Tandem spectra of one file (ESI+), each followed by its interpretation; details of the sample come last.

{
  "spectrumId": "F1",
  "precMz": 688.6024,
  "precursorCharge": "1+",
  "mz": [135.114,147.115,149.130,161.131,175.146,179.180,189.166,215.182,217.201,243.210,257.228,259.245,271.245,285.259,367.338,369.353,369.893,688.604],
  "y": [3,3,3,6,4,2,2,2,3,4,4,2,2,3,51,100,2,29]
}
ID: [M+NH4]+ of CE 20:5, C47H74O2 (rule-based lipid annotation). Retention time: 10.4 min.
Annotated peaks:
- 243.210 C18H27+
- 367.338 C27H43+
- 369.353 C27H45+
- 688.604 precursor

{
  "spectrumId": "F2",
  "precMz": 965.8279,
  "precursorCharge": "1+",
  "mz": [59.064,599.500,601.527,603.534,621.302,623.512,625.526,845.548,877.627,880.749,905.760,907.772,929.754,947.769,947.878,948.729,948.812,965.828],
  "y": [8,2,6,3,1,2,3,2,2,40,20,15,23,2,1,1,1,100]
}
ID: Composition C61H109N2O6+; not identified further. This ion alone may not settle the call. Estimated probability 0.93. Retention time: 10.4 min.
Annotated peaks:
- 599.500 C34H67N2O6+
- 880.749 C57H100O6+•
- 905.760 C59H101O6+
- 907.772 C59H103O6+
- 965.828 precursor

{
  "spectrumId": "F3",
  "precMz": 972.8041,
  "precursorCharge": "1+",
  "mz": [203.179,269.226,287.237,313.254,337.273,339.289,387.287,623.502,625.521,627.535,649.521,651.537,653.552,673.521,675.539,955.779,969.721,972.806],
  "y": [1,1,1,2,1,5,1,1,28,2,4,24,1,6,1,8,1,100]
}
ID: Level 3: TG 60:10 | C63H102O6 | [M+NH4]+. Retention time: 10.2 min.
Annotated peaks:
- 203.179 C15H23+
- 269.226 C20H29+
- 313.254 C22H33O+
- 339.289 C21H39O3+
- 625.521 C41H69O4+
- 627.535 C41H71O4+
- 649.521 C43H69O4+
- 651.537 C43H71O4+
- 673.521 C45H69O4+
- 955.779 C63H103O6+
- 972.806 precursor

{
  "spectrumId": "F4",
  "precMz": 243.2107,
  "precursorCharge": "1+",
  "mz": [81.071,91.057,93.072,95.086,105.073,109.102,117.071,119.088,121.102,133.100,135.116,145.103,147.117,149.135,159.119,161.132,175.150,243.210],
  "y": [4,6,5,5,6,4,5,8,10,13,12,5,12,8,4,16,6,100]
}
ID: Composition C18H27+; not identified further. Estimated probability 0.92. Retention time: 10.7 min.
Annotated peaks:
- 95.086 C7H11+
- 117.071 C9H9+
- 121.102 C9H13+
- 133.100 C10H13+
- 135.116 C10H15+
- 147.117 C11H15+
- 161.132 C12H17+
- 243.210 precursor

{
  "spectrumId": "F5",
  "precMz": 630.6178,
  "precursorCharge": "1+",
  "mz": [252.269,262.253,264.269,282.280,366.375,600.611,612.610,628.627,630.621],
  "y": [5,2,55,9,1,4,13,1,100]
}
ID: Level 3: Cer 18:1;O2/24:1 | C42H81NO3 | [M+H-H2O]+. Retention time: 10.3 min.
Annotated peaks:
- 252.269 C17H34N+
- 262.253 C18H32N+
- 264.269 C18H34N+
- 282.280 C18H36NO+
- 600.611 C41H78NO+
- 612.610 C42H78NO+
- 630.621 precursor

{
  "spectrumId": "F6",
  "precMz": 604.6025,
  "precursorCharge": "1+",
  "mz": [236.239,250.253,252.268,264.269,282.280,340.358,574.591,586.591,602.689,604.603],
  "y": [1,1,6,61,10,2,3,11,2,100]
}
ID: ceramide; Cer 18:1;O2/22:0; C40H79NO3; [M+H-H2O]+. Retention time: 10.3 min.
Annotated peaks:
- 252.268 C17H34N+
- 264.269 C18H34N+
- 282.280 C18H36NO+
- 574.591 C39H76NO+
- 586.591 C40H76NO+
- 604.603 precursor

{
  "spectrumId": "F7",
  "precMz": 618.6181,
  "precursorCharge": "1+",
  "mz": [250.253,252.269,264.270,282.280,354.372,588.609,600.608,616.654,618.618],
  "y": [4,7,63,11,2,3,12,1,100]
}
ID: Fragments are those of a ceramide. Mass fits Cer 18:1;O2/23:0, C41H81NO3, as [M+H-H2O]+. Retention time: 10.4 min.
Annotated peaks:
- 250.253 C17H32N+
- 252.269 C17H34N+
- 264.270 C18H34N+
- 282.280 C18H36NO+
- 588.609 C40H78NO+
- 600.608 C41H78NO+
- 618.618 precursor

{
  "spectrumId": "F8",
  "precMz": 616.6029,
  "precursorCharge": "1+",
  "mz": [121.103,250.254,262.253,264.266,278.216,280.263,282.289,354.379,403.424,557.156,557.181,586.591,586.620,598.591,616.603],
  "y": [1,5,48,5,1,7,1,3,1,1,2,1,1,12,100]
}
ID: Ion C41H78NO2+, likely [M+H-H2O]+ of C41H79NO3; structure open. Likely class: Fatty Acyls. Estimated probability 0.98. Retention time: 10.2 min.
Annotated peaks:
- 250.254 C17H32N+
- 262.253 C18H32N+
- 280.263 C18H34NO+
- 598.591 C41H76NO+
- 616.603 precursor

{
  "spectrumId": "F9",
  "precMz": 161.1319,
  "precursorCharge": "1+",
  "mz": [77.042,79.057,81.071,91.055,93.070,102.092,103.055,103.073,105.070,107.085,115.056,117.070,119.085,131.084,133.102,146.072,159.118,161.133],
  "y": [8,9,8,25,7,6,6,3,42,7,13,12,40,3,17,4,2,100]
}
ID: Composition C12H17+; not identified further. Estimated probability 1.00. Retention time: 10.6 min.
Annotated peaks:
- 91.055 C7H7+
- 93.070 C7H9+
- 103.055 C8H7+
- 105.070 C8H9+
- 107.085 C8H11+
- 117.070 C9H9+
- 119.085 C9H11+
- 133.102 C10H13+
- 161.133 precursor

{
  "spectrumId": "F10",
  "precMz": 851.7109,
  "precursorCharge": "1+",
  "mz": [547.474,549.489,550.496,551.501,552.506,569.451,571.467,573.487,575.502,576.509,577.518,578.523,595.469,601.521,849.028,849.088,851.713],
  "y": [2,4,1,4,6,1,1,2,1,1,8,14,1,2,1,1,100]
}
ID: Ion formula probably C53H96NaO6+. Retention time: 10.2 min.
Annotated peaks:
- 547.474 C35H63O4+
- 571.467 C35H64NaO4+
- 595.469 C37H64NaO4+
- 851.713 precursor

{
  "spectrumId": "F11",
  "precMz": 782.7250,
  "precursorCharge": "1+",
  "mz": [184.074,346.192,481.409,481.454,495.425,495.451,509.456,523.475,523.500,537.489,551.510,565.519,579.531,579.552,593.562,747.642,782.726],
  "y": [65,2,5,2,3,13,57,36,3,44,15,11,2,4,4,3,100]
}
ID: [M+NH4]+ of TG 45:0, C48H92O6 (rule-based lipid annotation). Retention time: 10.2 min.
Annotated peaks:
- 509.456 C32H61O4+
- 523.475 C33H63O4+
- 537.489 C34H65O4+
- 565.519 C36H69O4+
- 782.726 precursor

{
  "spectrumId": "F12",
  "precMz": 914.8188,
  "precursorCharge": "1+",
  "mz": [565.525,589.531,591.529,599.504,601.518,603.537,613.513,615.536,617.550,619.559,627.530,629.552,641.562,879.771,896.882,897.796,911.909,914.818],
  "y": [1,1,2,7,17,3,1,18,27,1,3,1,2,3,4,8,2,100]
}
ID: triacylglycerol; TG 55:4; C58H104O6; [M+NH4]+. Retention time: 10.6 min.
Annotated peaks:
- 599.504 C39H67O4+
- 601.518 C39H69O4+
- 603.537 C39H71O4+
- 615.536 C40H71O4+
- 617.550 C40H73O4+
- 897.796 C58H105O6+
- 914.818 precursor

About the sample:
Organism listed for the study: Homo sapiens/Rattus norvegicus
Method: QTOF positive mode
Title: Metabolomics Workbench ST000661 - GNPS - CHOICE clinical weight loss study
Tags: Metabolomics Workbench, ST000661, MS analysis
